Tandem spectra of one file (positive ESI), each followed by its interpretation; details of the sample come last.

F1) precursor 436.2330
strong (>30%): 117.054 [C5H9O3+] 135.080 [C9H11O+] 209.117 [C12H17O3+] 251.129
medium (5-30%): 107.050 [C7H7O+] 136.083 173.096 [C12H13O+] 191.106 [C12H15O2+] 210.119
weak (<5%): 57.034 61.027 78.882 95.048 96.032 118.054 135.103 161.091 162.099 208.091 209.158 221.013 229.081 233.118 251.187 281.156 302.918 342.175 401.200 401.287
-> Ion C23H34NO7+, likely [M+NH4]+ of C23H30O7; structure open. Class: Benzene and substituted derivatives. RT 756 s.
Chance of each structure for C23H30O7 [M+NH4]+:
  CC(=O)OCC(O)COc1ccc(C(C)(C)c2ccc(OCC(O)CO)cc2)cc1 (in silico), p=0.20
  CC(=O)OC(CO)COc1ccc(C(C)(C)c2ccc(OCC(O)CO)cc2)cc1 (in silico), p=0.04
  other, p=0.76

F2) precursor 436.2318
strong (>30%): 117.054 [C5H9O3+] 135.080 [C9H11O+] 209.117 [C12H17O3+] 251.128 [C14H19O4+]
medium (5-30%): 107.048 [C7H7O+] 136.082 161.100 173.097 191.108 209.189 [C14H25O+] 210.120 252.131 401.195 [C23H29O6+ loss of H2O + NH3]
weak (<5%): 57.033 84.013 95.046 116.945 118.058 132.092 135.048 135.102 [C6H15O3+] 145.068 186.126 224.129 229.076 233.116 [C14H17O3+] 234.125 251.155 341.171
-> Ion C23H34NO7+, likely [M+NH4]+ of C23H30O7; structure open. Class: Benzene and substituted derivatives. RT 757 s.
Chance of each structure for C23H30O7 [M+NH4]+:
  CC(=O)OCC(O)COc1ccc(C(C)(C)c2ccc(OCC(O)CO)cc2)cc1 (in silico), p=0.20
  CC(=O)OC(CO)COc1ccc(C(C)(C)c2ccc(OCC(O)CO)cc2)cc1 (in silico), p=0.04
  other, p=0.76

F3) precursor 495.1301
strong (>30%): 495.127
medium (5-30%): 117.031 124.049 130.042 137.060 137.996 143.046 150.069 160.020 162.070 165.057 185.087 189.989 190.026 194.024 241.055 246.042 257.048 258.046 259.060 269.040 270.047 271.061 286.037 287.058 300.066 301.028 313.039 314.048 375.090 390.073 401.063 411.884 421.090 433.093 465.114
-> Not annotated. RT 810 s.

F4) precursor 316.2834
strong (>30%): 60.044 [C2H6NO+]
medium (5-30%): 55.956 58.064 69.069 [C5H9+] 72.044 [C3H6NO+] 98.097 [C6H12N+] 119.047 221.788 254.247 [C16H32NO+ loss of C2H6O2] 257.949 277.042 297.030 300.285 316.286 [C18H38NO3+ precursor]
weak (<5%): 88.019 197.129 280.285 281.276
-> Composition C18H38NO3+; not identified further. RT 814 s.

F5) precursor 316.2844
strong (>30%): 60.044 [C2H6NO+]
medium (5-30%): 55.055 [C4H7+] 57.069 [C4H9+] 58.030 74.060 [C3H8NO+] 81.073 83.084 104.070 [C4H10NO2+] 107.099 109.103 113.086 116.974 119.057 124.114 154.019 201.160 228.009 232.955 259.060 268.049 271.025 280.269 298.272 [C18H36NO2+ loss of H2O] 309.903 316.283 [C18H38NO3+ precursor]
weak (<5%): 147.115 274.841 284.981
-> Composition C18H38NO3+; not identified further. RT 814 s.

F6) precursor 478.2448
strong (>30%): 117.054 [C5H9O3+] 251.129 [C17H17NO+•]
medium (5-30%): 57.034 118.057 135.080 [C9H11O+] 173.096 [C12H13O+] 209.117 [C12H17O3+] 443.205 [C25H31O7+ loss of H2O + NH3] 444.205
weak (<5%): 123.980 135.100 155.091 159.065 161.095 [C11H13O+] 162.096 174.102 191.109 223.117 250.749 252.129 290.135 293.137 [C16H21O5+] 303.049 312.130 341.181 383.187 401.203 402.216 422.049 476.288
-> Composition C25H36NO8+; not identified further. Class: Benzene and substituted derivatives. RT 890 s.

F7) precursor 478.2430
strong (>30%): 117.055 [C5H9O3+] 251.127 [C14H19O4+]
medium (5-30%): 57.032 118.058 135.080 [C9H11O+] 161.094 173.095 [C12H13O+] 191.110 209.116 [C12H17O3+] 443.209 444.204
weak (<5%): 99.044 105.072 107.049 [C7H7O+] 131.063 158.935 159.061 165.054 210.121 233.117 [C14H17O3+] 234.116 251.790 252.126 253.137 305.156 321.145 323.164 379.113 388.168 401.197 478.249
-> Ion C25H36NO8+, likely [M+NH4]+ of C25H32O8; structure open. Class: Benzene and substituted derivatives. RT 890 s.
Chance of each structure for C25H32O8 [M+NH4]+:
  CC(=O)OCC(O)COc1ccc(C(C)(C)c2ccc(OCC(O)COC(C)=O)cc2)cc1, p=0.48
  CC(=O)OCC(O)COc1ccc(C(C)(C)c2ccc(OCC(CO)OC(C)=O)cc2)cc1, p=0.11
  other, p=0.41

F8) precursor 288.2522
strong (>30%): 88.075 [C4H10NO+] 106.086 [C4H12NO2+]
medium (5-30%): 57.071 70.065 [C4H8N+] 227.200 [C14H27O2+ loss of C2H7NO]
weak (<5%): 62.060 67.054 [C5H7+] 69.072 89.080 93.033 104.072 106.127 107.090 107.121 108.091 109.104 123.042 127.041 135.046 151.057 160.914 176.986 187.881 240.977 288.249
-> Tentative: Lauryl diethanolamide (C16H33NO3, [M+H]+), CCCCCCCCCCCC(=O)N(CCO)CCO, or a close isomer. Branching and double-bond position are not determined by this spectrum. Belongs to Lipids and lipid-like molecules > Fatty Acyls. RT 976 s.

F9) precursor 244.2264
strong (>30%): 62.061
medium (5-30%): 57.069 [C4H9+] 71.085 [C5H11+] 79.054 [C6H7+] 95.085 [C7H11+] 116.866 125.097 [C8H13O+] 146.964 182.062 183.178 190.987 209.114 226.214 238.876
weak (<5%): 131.949
-> Level 3: NAE 12:0 | C14H29NO2 | [M+H]+. Branching and the place of the chain on the backbone are not determined. RT 998 s.

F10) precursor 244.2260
strong (>30%): 57.070 [C4H9+] 62.060 [C2H8NO+]
medium (5-30%): 45.052 62.087 85.100 [C6H13+] 92.947 151.150 165.161 218.992 227.218
weak (<5%): 67.043
-> [M+H]+ of NAE 12:0, C14H29NO2 (rule-based lipid annotation). RT 998 s.

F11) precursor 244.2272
strong (>30%): 57.070 [C4H9+] 62.060 [C2H8NO+]
medium (5-30%): 71.087 81.094 83.085 [C6H11+] 85.101 [C6H13+] 87.961 99.081 [C6H11O+] 99.117 [C7H15+] 214.963 227.199 [C14H27O2+ loss of NH3]
weak (<5%): 51.942 61.040 63.062 81.070 [C6H9+] 95.084 109.109 126.958 183.174 [C12H23O+ loss of C2H7NO] 226.027 226.215 244.226 [C14H30NO2+ precursor]
-> Lipid: NAE 12:0 (C14H29NO2, [M+H]+). The spectrum gives chain length, not branching or attachment site. RT 998 s.

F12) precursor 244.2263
strong (>30%): 57.070 [C4H9+] 62.060 [C2H8NO+]
medium (5-30%): 63.064 71.085 [C5H11+] 81.070 [C6H9+] 85.103 109.101 [C8H13+]
weak (<5%): 45.051 55.054 58.073 61.940 62.092 69.069 83.106 95.085 [C7H11+] 97.062 183.175 226.223
-> Level 3: NAE 12:0 | C14H29NO2 | [M+H]+. RT 1000 s.

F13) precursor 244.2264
strong (>30%): 62.060 [C2H8NO+]
medium (5-30%): 57.070 [C4H9+] 71.085 [C5H11+] 85.100 227.203
weak (<5%): 58.073 62.032 62.083 63.064 67.052 81.070 [C6H9+] 95.085 [C7H11+] 109.101 [C8H13+] 183.176 226.218
-> Level 2: N-lauroylethanolamine | C14H29NO2 | [M+H]+ | CCCCCCCCCCCC(=O)NCCO Shorthand NAE 12:0. The spectrum does not place double bonds or branches. (Organonitrogen compounds). RT 1001 s.

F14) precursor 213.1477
strong (>30%): 111.044 [C6H7O2+]
medium (5-30%): 55.053 57.070 [C4H9+] 58.076 69.070 [C5H9+] 79.053 [C6H7+] 81.068 91.054 [C7H7+] 93.068 95.087 97.066 106.077 107.086 [C8H11+] 112.046 125.061 126.064 134.086 135.118 139.070 145.101 [C11H13+ loss of CH8O3] 146.106 163.112 [C11H15O+ loss of CH6O2] 181.120 196.137 202.010
weak (<5%): 61.011 77.038 [C6H5+] 83.057 85.065 103.953 105.072 109.072 121.064 123.079 [C8H11O+ loss of C4H10O2] 126.967 135.083
-> Composition C12H21O3+; not identified further. RT 1001 s.

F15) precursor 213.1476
strong (>30%): 111.044 [C6H7O2+]
medium (5-30%): 55.016 55.055 57.070 [C4H9+] 77.039 [C6H5+] 91.053 [C7H7+] 93.070 [C7H9+] 95.086 [C7H11+] 97.064 [C6H9O+] 107.086 [C8H11+] 109.064 [C7H9O+] 109.099 111.082 113.059 [C6H9O2+] 120.093 125.058 135.117 [C10H15+ loss of C2H6O3] 137.060 145.099 163.111 [C11H15O+ loss of CH6O2] 164.116 181.125 195.139
weak (<5%): 56.965 57.033 67.053 [C5H7+] 83.063 83.086 93.973 104.064 128.076 136.879 138.066 139.076 153.127 196.145
-> Ion C12H21O3+, likely [M+H]+ of C12H20O3; structure open. RT 1003 s.

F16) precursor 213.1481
strong (>30%): 55.054 [C4H7+] 57.069 [C4H9+] 95.084 [C7H11+] 111.044 [C6H7O2+] 125.060 [C7H9O2+ loss of C5H12O] 163.113
medium (5-30%): 53.037 59.049 [C3H7O+] 65.038 [C5H5+] 67.056 77.041 79.053 [C6H7+] 81.070 [C6H9+] 83.049 [C5H7O+] 85.063 91.057 91.066 93.069 [C7H9+] 97.063 105.070 [C8H9+] 107.050 [C7H7O+] 107.086 [C8H11+] 109.065 [C7H9O+] 111.071 112.043 113.059 [C6H9O2+] 121.065 126.062 127.075 [C7H11O2+ loss of C5H10O] 135.081 135.116 [C10H15+ loss of C2H6O3] 145.101 [C11H13+ loss of CH8O3] 153.128 [C10H17O+ loss of C2H4O2] 170.103 181.125 195.139
-> Ion C12H21O3+, likely [M+H]+ of C12H20O3; structure open. RT 1003 s.

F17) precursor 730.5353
strong (>30%): 184.073 [C5H15NO4P+]
medium (5-30%): 57.025 184.049 185.078 186.075 287.055 289.069 476.032 494.326 496.348 603.891 730.535 [C40H77NO8P+ precursor]
-> Level 3: PC 32:2 | C40H76NO8P | [M+H]+. Only the total of carbons and double bonds is known. RT 1007 s.

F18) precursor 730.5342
strong (>30%): 184.073 [C5H15NO4P+]
medium (5-30%): 87.098 89.970 119.093 127.037 153.024 185.077 409.100 540.781
weak (<5%): 427.945
-> PC 32:2, C40H76NO8P, [M+H]+; phosphatidylcholine by its class-specific fragments. Only the total of carbons and double bonds is known. RT 1009 s.

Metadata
Source: Nepenthes x ventrata
MS platform: Bruker Daltonics maXis series
Time: 72 h
Treatment: fed Drosophila melanogaster
Method: concentrated injection, positive mode
Material: pitcher tissue
Extract: polar (methanol buffer)
Dataset: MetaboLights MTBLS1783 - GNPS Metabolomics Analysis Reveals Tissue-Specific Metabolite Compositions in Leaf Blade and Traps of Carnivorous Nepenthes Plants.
